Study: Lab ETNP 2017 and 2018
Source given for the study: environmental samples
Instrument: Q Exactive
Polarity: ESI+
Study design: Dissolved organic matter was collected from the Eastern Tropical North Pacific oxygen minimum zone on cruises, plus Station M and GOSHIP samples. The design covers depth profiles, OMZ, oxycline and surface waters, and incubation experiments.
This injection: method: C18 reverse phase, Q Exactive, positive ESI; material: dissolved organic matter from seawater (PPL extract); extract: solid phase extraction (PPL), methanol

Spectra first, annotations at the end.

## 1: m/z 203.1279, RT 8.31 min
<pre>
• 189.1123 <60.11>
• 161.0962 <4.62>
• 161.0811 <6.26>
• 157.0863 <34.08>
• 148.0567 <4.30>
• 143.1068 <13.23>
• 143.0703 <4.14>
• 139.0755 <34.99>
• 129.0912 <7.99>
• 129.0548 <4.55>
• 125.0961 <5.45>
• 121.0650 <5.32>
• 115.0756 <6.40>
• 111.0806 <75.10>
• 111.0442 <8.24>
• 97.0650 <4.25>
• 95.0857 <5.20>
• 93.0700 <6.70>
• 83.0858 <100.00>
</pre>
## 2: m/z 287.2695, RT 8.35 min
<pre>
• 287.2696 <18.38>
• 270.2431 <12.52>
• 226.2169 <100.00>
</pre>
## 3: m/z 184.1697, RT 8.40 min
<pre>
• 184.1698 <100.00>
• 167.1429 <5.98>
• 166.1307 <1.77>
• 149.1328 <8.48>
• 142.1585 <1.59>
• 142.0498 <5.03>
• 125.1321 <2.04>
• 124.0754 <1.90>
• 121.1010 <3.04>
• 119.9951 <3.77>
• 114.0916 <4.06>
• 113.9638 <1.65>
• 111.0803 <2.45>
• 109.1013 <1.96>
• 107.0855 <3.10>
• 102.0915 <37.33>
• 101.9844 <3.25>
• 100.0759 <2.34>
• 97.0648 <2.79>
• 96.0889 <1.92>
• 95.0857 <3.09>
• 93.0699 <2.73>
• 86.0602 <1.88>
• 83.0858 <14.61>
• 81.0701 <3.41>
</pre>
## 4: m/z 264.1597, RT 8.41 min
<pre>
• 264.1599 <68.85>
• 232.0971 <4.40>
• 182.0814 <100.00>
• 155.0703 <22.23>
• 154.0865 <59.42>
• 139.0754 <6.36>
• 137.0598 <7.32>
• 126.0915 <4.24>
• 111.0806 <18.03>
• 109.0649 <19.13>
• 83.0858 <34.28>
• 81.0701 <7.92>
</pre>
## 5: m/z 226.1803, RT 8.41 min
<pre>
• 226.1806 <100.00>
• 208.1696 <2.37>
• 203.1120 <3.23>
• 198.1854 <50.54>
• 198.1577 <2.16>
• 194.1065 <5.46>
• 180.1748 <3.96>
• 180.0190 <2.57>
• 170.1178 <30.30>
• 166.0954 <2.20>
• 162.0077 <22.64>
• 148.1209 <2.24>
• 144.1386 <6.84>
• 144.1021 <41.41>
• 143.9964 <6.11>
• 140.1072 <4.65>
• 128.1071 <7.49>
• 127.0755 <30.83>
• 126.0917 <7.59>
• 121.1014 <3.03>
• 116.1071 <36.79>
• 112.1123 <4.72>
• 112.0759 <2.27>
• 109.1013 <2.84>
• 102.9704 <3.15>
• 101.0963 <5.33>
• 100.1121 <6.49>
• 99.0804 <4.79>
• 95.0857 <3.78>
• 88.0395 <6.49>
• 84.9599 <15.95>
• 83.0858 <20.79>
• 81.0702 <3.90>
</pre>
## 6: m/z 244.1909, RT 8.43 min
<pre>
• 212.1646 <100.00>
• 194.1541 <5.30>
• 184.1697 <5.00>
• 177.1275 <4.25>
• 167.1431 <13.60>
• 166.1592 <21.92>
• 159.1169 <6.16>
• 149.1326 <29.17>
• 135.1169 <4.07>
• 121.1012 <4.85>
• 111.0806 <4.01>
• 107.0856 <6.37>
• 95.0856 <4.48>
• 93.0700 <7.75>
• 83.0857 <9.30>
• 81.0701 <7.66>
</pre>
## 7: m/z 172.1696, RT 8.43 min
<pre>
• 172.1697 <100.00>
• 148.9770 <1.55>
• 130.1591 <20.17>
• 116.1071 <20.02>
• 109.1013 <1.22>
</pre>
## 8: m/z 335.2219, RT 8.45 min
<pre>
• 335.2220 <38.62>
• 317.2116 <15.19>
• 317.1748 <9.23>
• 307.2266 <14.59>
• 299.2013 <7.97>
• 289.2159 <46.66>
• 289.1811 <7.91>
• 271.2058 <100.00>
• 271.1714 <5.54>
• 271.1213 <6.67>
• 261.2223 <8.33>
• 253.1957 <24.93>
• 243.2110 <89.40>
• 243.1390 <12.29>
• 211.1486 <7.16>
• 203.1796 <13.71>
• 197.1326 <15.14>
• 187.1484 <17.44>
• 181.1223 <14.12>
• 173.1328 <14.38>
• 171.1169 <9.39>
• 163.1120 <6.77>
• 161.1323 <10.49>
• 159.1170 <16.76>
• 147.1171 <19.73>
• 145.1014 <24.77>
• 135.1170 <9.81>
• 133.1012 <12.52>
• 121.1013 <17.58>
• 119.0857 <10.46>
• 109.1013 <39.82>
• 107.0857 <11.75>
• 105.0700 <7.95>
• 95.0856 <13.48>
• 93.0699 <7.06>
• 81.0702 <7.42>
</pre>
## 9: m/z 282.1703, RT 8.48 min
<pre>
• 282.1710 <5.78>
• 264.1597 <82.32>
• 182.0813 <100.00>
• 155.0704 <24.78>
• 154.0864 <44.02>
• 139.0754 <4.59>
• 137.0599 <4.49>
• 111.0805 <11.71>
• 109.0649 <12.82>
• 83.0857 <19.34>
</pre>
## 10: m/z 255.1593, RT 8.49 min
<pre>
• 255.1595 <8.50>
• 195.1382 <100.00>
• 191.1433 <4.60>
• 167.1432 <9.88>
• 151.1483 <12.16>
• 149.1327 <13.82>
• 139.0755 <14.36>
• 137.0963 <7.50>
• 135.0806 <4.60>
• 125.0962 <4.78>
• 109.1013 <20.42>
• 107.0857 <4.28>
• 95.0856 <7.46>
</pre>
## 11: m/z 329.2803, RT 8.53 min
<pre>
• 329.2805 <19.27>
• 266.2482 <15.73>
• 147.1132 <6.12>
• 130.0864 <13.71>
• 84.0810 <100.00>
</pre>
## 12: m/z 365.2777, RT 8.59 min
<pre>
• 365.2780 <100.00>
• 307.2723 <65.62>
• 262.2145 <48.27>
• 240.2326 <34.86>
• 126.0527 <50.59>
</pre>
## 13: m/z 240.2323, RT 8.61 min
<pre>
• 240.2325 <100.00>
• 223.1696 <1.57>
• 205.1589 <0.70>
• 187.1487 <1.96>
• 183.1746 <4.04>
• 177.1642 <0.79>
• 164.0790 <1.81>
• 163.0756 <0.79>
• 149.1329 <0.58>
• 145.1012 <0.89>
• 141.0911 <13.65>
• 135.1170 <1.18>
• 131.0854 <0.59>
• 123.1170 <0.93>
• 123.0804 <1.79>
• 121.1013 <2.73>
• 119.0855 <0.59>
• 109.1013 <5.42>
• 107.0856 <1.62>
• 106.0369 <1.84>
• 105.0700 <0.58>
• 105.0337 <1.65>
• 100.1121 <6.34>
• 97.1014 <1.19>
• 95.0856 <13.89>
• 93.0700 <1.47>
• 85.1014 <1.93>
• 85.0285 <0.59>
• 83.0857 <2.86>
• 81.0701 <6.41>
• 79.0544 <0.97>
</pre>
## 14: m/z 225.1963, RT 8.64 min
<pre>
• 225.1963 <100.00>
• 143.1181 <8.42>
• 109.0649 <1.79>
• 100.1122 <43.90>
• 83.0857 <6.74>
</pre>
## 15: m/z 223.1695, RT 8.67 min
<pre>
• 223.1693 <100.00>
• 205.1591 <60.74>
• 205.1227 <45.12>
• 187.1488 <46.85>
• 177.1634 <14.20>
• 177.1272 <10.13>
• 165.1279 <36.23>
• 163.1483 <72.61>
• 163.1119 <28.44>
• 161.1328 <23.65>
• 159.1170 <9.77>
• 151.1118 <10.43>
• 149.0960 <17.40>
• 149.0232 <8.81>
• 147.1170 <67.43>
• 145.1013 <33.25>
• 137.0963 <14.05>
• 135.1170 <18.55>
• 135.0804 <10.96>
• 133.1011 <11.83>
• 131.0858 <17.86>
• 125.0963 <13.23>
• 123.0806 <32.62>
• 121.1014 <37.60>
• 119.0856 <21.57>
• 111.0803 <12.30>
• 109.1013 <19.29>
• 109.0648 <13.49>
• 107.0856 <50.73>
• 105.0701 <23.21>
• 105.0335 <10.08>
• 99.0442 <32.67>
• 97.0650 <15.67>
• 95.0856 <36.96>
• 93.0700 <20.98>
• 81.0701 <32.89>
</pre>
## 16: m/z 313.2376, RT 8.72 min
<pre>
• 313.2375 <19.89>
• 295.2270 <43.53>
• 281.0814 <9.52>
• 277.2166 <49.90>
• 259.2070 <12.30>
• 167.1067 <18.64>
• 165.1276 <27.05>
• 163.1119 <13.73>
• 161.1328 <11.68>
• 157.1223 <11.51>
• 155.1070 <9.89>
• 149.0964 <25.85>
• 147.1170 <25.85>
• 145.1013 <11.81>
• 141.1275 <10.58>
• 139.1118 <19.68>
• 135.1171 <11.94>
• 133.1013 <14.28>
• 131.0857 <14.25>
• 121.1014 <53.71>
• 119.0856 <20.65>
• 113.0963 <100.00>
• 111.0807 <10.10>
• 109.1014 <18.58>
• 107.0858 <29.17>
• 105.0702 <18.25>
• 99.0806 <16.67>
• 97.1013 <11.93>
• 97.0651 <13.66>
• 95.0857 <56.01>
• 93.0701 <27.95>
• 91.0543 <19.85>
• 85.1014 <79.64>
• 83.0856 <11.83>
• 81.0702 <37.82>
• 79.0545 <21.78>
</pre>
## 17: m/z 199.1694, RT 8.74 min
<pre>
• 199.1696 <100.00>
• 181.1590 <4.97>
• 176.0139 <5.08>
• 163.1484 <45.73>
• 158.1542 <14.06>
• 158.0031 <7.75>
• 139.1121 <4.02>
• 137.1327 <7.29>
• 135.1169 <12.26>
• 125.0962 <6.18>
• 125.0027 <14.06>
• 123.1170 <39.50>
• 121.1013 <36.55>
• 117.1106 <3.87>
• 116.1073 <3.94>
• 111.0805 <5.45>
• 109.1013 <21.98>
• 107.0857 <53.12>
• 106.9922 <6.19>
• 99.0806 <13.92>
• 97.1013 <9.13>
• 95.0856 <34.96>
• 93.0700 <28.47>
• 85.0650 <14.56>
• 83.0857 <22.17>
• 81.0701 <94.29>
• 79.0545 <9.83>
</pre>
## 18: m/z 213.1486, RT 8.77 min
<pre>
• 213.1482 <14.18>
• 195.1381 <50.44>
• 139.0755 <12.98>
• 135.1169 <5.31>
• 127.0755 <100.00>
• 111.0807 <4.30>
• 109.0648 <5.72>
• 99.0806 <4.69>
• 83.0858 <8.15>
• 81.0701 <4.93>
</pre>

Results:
1 (203.1279): Ion C10H19O4+, likely [M+H]+ of C10H18O4; structure open. Likely class: Fatty Acyls.
Peak assignments: 189.1123: C9H17O4+ | 161.0811: C7H13O4+ | 157.0863: C8H13O3+ | 143.1068: C8H15O2+ | 143.0703: C7H11O3+ | 139.0755: C8H11O2+ | 129.0912: C7H13O2+ | 129.0548: C6H9O3+ | 125.0961: C8H13O+ | 121.0650: C8H9O+ | 115.0756: C6H11O2+ | 111.0806: C7H11O+ | 111.0442: C6H7O2+ | 97.0650: C6H9O+ | 95.0857: C7H11+ | 93.0700: C7H9+ | 83.0858: C6H11+
Ranked candidates for C10H18O4 [M+H]+: 8-ethoxy-8-oxooctanoic acid, CCOC(=O)CCCCCCC(=O)O: 18% | Dimethyl suberate, COC(=O)CCCCCCC(=O)OC: 13% | Sebacic acid, O=C(O)CCCCCCCCC(=O)O: 9% | COC(=O)CCCCCCCC(=O)O: 8% | other: 52%
2 (287.2695): Ion C16H35N2O2+, likely [M+H]+ of C16H34N2O2; structure open.
Peak assignments: 287.2696: C16H35N2O2+ (precursor) | 270.2431: C16H32NO2+ | 226.2169: C14H28NO+
Ranked candidates for C16H34N2O2 [M+H]+: N-[2-(2-hydroxyethylamino)ethyl]dodecanamide, CCCCCCCCCCCC(=O)NCCNCCO: 23% | other: 77%
3 (184.1697): Ion C11H22NO+, likely [M+H]+ of C11H21NO; structure open.
Peak assignments: 184.1698: C11H22NO+ (precursor) | 167.1429: C11H19O+ | 149.1328: C11H17+ | 142.1585: C9H20N+ | 125.1321: C9H17+ | 121.1010: C9H13+ | 114.0916: C6H12NO+ | 111.0803: C7H11O+ | 109.1013: C8H13+ | 107.0855: C8H11+ | 102.0915: C5H12NO+ | 100.0759: C5H10NO+ | 97.0648: C6H9O+ | 95.0857: C7H11+ | 93.0699: C7H9+ | 86.0602: C4H8NO+ | 83.0858: C6H11+ | 81.0701: C6H9+
4 (264.1597): Composition C15H22NO3+; not identified further.
Peak assignments: 264.1599: C15H22NO3+ (precursor) | 182.0814: C9H12NO3+ | 155.0703: C8H11O3+ | 154.0865: C8H12NO2+ | 139.0754: C8H11O2+ | 137.0598: C8H9O2+ | 126.0915: C7H12NO+ | 111.0806: C7H11O+ | 109.0649: C7H9O+ | 83.0858: C6H11+ | 81.0701: C6H9+
5 (226.1803): Ion C13H24NO2+, likely [M+H]+ of C13H23NO2; structure open.
Peak assignments: 226.1806: C13H24NO2+ (precursor) | 208.1696: C13H22NO+ | 198.1854: C12H24NO+ | 180.1748: C12H22N+ | 170.1178: C9H16NO2+ | 144.1386: C8H18NO+ | 144.1021: C7H14NO2+ | 140.1072: C8H14NO+ | 128.1071: C7H14NO+ | 127.0755: C7H11O2+ | 126.0917: C7H12NO+ | 121.1014: C9H13+ | 116.1071: C6H14NO+ | 112.1123: C7H14N+ | 112.0759: C6H10NO+ | 109.1013: C8H13+ | 101.0963: C6H13O+ | 100.1121: C6H14N+ | 99.0804: C6H11O+ | 95.0857: C7H11+ | 88.0395: C3H6NO2+ | 83.0858: C6H11+ | 81.0702: C6H9+
6 (244.1909): Ion C13H26NO3+, likely [M+H]+ of C13H25NO3; structure open.
Peak assignments: 212.1646: C12H22NO2+ | 194.1541: C12H20NO+ | 184.1697: C11H22NO+ | 177.1275: C12H17O+ | 167.1431: C11H19O+ | 166.1592: C11H20N+ | 159.1169: C12H15+ | 149.1326: C11H17+ | 135.1169: C10H15+ | 121.1012: C9H13+ | 111.0806: C7H11O+ | 107.0856: C8H11+ | 95.0856: C7H11+ | 93.0700: C7H9+ | 83.0857: C6H11+ | 81.0701: C6H9+
7 (172.1696): Ion C10H22NO+, likely [M+H]+ of C10H21NO; structure open. Likely class: Carboxylic acids and derivatives.
Peak assignments: 172.1697: C10H22NO+ (precursor) | 130.1591: C8H20N+ | 116.1071: C6H14NO+ | 109.1013: C8H13+
Ranked candidates for C10H21NO [M+H]+: N,N-Dibutylacetamide, CCCCN(CCCC)C(C)=O: 17% | other: 83%
8 (335.2219): Ion C20H31O4+, likely [M+H]+ of C20H30O4; structure open.
Peak assignments: 335.2220: C20H31O4+ (precursor) | 317.2116: C20H29O3+ | 307.2266: C19H31O3+ | 299.2013: C20H27O2+ | 289.2159: C19H29O2+ | 271.2058: C19H27O+ | 261.2223: C18H29O+ | 253.1957: C19H25+ | 243.2110: C18H27+ | 203.1796: C15H23+ | 187.1484: C14H19+ | 181.1223: C11H17O2+ | 173.1328: C13H17+ | 171.1169: C13H15+ | 163.1120: C11H15O+ | 161.1323: C12H17+ | 159.1170: C12H15+ | 147.1171: C11H15+ | 145.1014: C11H13+ | 135.1170: C10H15+ | 133.1012: C10H13+ | 121.1013: C9H13+ | 119.0857: C9H11+ | 109.1013: C8H13+ | 107.0857: C8H11+ | 105.0700: C8H9+ | 95.0856: C7H11+ | 93.0699: C7H9+ | 81.0702: C6H9+
Ranked candidates for C20H30O4 [M+H]+: C=CC1(C)CC(O)C2(CCC3C(C)(C(=O)O)CCCC3(C)C2=O)C1: 7% | CC(C)C1(O)C=C2C(=O)CC3C(C)(C(=O)O)CCCC3(C)C2CC1: 3% | other: 90%
9 (282.1703): Ion C15H24NO4+, likely [M+H]+ of C15H23NO4; structure open.
Peak assignments: 282.1710: C15H24NO4+ (precursor) | 264.1597: C15H22NO3+ | 182.0813: C9H12NO3+ | 155.0704: C8H11O3+ | 154.0864: C8H12NO2+ | 139.0754: C8H11O2+ | 137.0599: C8H9O2+ | 111.0805: C7H11O+ | 109.0649: C7H9O+ | 83.0857: C6H11+
10 (255.1593): Composition C14H23O4+; not identified further.
Peak assignments: 255.1595: C14H23O4+ (precursor) | 195.1382: C12H19O2+ | 191.1433: C13H19O+ | 167.1432: C11H19O+ | 151.1483: C11H19+ | 149.1327: C11H17+ | 139.0755: C8H11O2+ | 137.0963: C9H13O+ | 135.0806: C9H11O+ | 125.0962: C8H13O+ | 109.1013: C8H13+ | 107.0857: C8H11+ | 95.0856: C7H11+
11 (329.2803): C18H36N2O3, seen as [M+H]+. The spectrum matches Lauroyl Lysine, CCCCCCCCCCCC(=O)NCCCCC(N)C(=O)O (MSI level 2). The spectrum does not place double bonds or branches.
Peak assignments: 329.2805: C18H37N2O3+ (precursor) | 266.2482: C17H32NO+ | 147.1132: C6H15N2O2+ | 130.0864: C6H12NO2+ | 84.0810: C5H10N+
12 (365.2777): Lauramidopropyl betaine, CCCCCCCCCCCC(=O)NCCC[N+](C)(C)CC(=O)[O-] or a close isomer (C19H38N2O3, [M+Na]+).
Peak assignments: 365.2780: C19H38N2NaO3+ (precursor) | 307.2723: C17H36N2NaO+ | 262.2145: C15H29NNaO+ | 240.2326: C15H30NO+ | 126.0527: C4H9NNaO2+
Ranked candidates for C19H38N2O3 [M+Na]+: Lauramidopropyl betaine, CCCCCCCCCCCC(=O)NCCC[N+](C)(C)CC(=O)[O-]: 94% | other: 6%
13 (240.2323): Composition C15H30NO+; not identified further.
Peak assignments: 240.2325: C15H30NO+ (precursor) | 183.1746: C12H23O+ | 177.1642: C13H21+ | 123.1170: C9H15+ | 123.0804: C8H11O+ | 121.1013: C9H13+ | 119.0855: C9H11+ | 109.1013: C8H13+ | 107.0856: C8H11+ | 105.0700: C8H9+ | 100.1121: C6H14N+ | 97.1014: C7H13+ | 95.0856: C7H11+ | 93.0700: C7H9+ | 85.1014: C6H13+ | 83.0857: C6H11+ | 81.0701: C6H9+ | 79.0544: C6H7+
14 (225.1963): Best structure, with high confidence: Dicyclohexylurea, O=C(NC1CCCCC1)NC1CCCCC1 (C13H24N2O, [M+H]+).
Peak assignments: 225.1963: C13H25N2O+ (precursor) | 143.1181: C7H15N2O+ from *NC(=O)NC1CCCCC1 | 109.0649: C7H9O+ | 100.1122: C6H14N+ from *NC1CCCCC1 | 83.0857: C6H11+ from *C1CCCCC1
Ranked candidates for C13H24N2O [M+H]+: Dicyclohexylurea, O=C(NC1CCCCC1)NC1CCCCC1: 95% | other: 5%
15 (223.1695): Composition C14H23O2+; not identified further.
Peak assignments: 223.1693: C14H23O2+ (precursor) | 205.1591: C14H21O+ | 187.1488: C14H19+ | 177.1634: C13H21+ | 177.1272: C12H17O+ | 165.1279: C11H17O+ | 163.1483: C12H19+ | 163.1119: C11H15O+ | 161.1328: C12H17+ | 159.1170: C12H15+ | 151.1118: C10H15O+ | 149.0960: C10H13O+ | 147.1170: C11H15+ | 145.1013: C11H13+ | 137.0963: C9H13O+ | 135.1170: C10H15+ | 135.0804: C9H11O+ | 133.1011: C10H13+ | 125.0963: C8H13O+ | 123.0806: C8H11O+ | 121.1014: C9H13+ | 119.0856: C9H11+ | 111.0803: C7H11O+ | 109.1013: C8H13+ | 109.0648: C7H9O+ | 107.0856: C8H11+ | 105.0701: C8H9+ | 105.0335: C7H5O+ | 99.0442: C5H7O2+ | 97.0650: C6H9O+ | 95.0856: C7H11+ | 93.0700: C7H9+ | 81.0701: C6H9+
16 (313.2376): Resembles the [M+H-H2O]+ spectrum of FA 18:2;O3 (m/z 311.2217); the precursor differs by +H2. (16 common, 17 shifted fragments) That gives C18H33O4+. The formula is firmer than the structure.
Peak assignments: 313.2375: C18H33O4+ (precursor) | 295.2270: C18H31O3+ | 277.2166: C18H29O2+ | 165.1276: C11H17O+ | 163.1119: C11H15O+ | 161.1328: C12H17+ | 149.0964: C10H13O+ | 147.1170: C11H15+ | 145.1013: C11H13+ | 139.1118: C9H15O+ | 135.1171: C10H15+ | 133.1013: C10H13+ | 131.0857: C10H11+ | 121.1014: C9H13+ | 119.0856: C9H11+ | 113.0963: C7H13O+ | 111.0807: C7H11O+ | 109.1014: C8H13+ | 107.0858: C8H11+ | 105.0702: C8H9+ | 99.0806: C6H11O+ | 97.1013: C7H13+ | 97.0651: C6H9O+ | 95.0857: C7H11+ | 93.0701: C7H9+ | 91.0543: C7H7+ | 85.1014: C6H13+ | 83.0856: C6H11+ | 81.0702: C6H9+ | 79.0545: C6H7+
17 (199.1694): Composition C12H23O2+; not identified further.
Peak assignments: 199.1696: C12H23O2+ (precursor) | 181.1590: C12H21O+ | 163.1484: C12H19+ | 139.1121: C9H15O+ | 137.1327: C10H17+ | 135.1169: C10H15+ | 125.0962: C8H13O+ | 123.1170: C9H15+ | 121.1013: C9H13+ | 111.0805: C7H11O+ | 109.1013: C8H13+ | 107.0857: C8H11+ | 99.0806: C6H11O+ | 97.1013: C7H13+ | 95.0856: C7H11+ | 93.0700: C7H9+ | 85.0650: C5H9O+ | 83.0857: C6H11+ | 81.0701: C6H9+ | 79.0545: C6H7+
18 (213.1486): Composition C12H21O3+; not identified further.
Peak assignments: 213.1482: C12H21O3+ (precursor) | 195.1381: C12H19O2+ | 139.0755: C8H11O2+ | 135.1169: C10H15+ | 127.0755: C7H11O2+ | 111.0807: C7H11O+ | 109.0648: C7H9O+ | 99.0806: C6H11O+ | 83.0858: C6H11+ | 81.0701: C6H9+
